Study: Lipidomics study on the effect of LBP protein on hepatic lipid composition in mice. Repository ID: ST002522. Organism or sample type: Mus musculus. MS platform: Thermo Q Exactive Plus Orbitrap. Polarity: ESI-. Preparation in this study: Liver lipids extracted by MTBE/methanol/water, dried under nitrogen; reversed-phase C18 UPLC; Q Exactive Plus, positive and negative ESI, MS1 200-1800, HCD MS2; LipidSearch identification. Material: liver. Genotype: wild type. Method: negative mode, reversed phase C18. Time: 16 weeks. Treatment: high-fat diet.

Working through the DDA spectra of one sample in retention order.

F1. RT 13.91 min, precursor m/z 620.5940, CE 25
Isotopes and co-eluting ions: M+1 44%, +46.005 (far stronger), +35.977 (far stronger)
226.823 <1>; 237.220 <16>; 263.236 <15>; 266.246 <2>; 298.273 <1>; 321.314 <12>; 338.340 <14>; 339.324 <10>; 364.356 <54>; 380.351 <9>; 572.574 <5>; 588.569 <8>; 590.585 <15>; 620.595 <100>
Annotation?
Level 3: C40H79NO3 | [M-H]- | Cer 40:1;O2 or isomer. Compound class: ceramide.
Peaks:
620.595 C40H78NO3- precursor
590.585 C39H76NO2- (loss of CH2O)
588.569 C39H74NO2- (loss of CH4O)
380.351 C24H46NO2-
364.356 C24H46NO-
339.324 C22H43O2-
338.340 C22H44NO-
321.314 C22H41O-
298.273 C18H36NO2-
263.236 C18H31O-
237.220 C16H29O-

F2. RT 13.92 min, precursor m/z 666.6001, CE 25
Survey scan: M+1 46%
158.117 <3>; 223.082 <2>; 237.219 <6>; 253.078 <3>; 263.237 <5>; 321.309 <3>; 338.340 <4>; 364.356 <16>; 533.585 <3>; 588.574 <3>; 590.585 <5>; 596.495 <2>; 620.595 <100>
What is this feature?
Ion formula C41H80NO5-; adduct and structure open. Likely class: Sphingolipids. Estimated probability 1.00.
Peaks:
620.595 C40H78NO3- (loss of CH2O2)
590.585 C39H76NO2- (loss of C2H4O3)
364.356 C24H46NO-
338.340 C22H44NO-
263.237 C18H31O-

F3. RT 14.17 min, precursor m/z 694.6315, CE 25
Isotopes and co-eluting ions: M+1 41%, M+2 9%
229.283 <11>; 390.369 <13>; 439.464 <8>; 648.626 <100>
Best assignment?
Ion formula C43H84NO5-; adduct and structure open. Likely class: Sphingolipids. Estimated probability 0.99.
Peaks:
648.626 C42H82NO3- (loss of CH2O2)

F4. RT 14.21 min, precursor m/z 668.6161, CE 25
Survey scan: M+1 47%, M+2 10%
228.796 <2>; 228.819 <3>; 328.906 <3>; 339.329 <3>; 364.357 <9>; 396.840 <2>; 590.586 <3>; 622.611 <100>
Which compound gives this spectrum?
Ion formula C41H82NO5-; adduct and structure open. Estimated probability 1.00.
Peaks:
622.611 C40H80NO3- (loss of CH2O2)
364.357 C24H46NO-

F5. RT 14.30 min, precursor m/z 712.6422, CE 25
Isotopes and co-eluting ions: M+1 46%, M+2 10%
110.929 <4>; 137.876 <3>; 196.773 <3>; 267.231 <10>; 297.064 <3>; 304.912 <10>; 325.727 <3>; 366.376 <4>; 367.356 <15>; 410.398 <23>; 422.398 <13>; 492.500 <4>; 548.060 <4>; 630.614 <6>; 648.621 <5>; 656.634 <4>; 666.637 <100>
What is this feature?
Ion formula C43H86NO6-; adduct and structure open. Likely class: Sphingolipids. Estimated probability 1.00.
Peaks:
666.637 C42H84NO4- (loss of CH2O2)
630.614 C42H80NO2- (loss of CH6O4)
422.398 C27H52NO2-
410.398 C26H52NO2-
367.356 C24H47O2-
267.231 C17H31O2-

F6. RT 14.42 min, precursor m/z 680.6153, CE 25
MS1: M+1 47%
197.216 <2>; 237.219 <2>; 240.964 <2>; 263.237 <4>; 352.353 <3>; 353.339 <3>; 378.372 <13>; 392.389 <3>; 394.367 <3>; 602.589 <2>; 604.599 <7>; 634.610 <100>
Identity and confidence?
Ion formula C42H82NO5-; adduct and structure open. Likely class: Sphingolipids. Estimated probability 1.00.
Peaks:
634.610 C41H80NO3- (loss of CH2O2)
604.599 C40H78NO2- (loss of C2H4O3)
378.372 C25H48NO-
263.237 C18H31O-

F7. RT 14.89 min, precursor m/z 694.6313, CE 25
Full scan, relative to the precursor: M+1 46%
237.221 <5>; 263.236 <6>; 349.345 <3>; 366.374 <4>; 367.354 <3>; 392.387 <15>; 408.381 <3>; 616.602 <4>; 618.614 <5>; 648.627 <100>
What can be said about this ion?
Ion formula C43H84NO5-; adduct and structure open. Likely class: Sphingolipids. Estimated probability 1.00.
Peaks:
648.627 C42H82NO3- (loss of CH2O2)
618.614 C41H80NO2- (loss of C2H4O3)
392.387 C26H50NO-
263.236 C18H31O-
237.221 C16H29O-

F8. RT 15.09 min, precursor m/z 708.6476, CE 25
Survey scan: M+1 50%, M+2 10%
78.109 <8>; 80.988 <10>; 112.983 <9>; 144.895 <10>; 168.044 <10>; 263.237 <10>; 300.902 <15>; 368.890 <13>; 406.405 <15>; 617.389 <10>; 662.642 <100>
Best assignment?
Ion formula C44H86NO5-; adduct and structure open. Likely class: Sphingolipids. Estimated probability 0.99.
Peaks:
662.642 C43H84NO3- (loss of CH2O2)
263.237 C18H31O-

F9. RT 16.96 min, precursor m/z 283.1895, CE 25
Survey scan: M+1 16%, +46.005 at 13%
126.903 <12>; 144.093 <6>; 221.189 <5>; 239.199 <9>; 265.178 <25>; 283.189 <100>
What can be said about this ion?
Ion C16H27O4-, likely [M-H]- of C16H28O4; structure open. Likely class: Fatty Acyls. Estimated probability 0.90.
Peaks:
283.189 C16H27O4- precursor
265.178 C16H25O3- (loss of H2O)
239.199 C15H27O2- (loss of CO2)
221.189 C15H25O- (loss of CH2O3)
144.093 C11H12-•
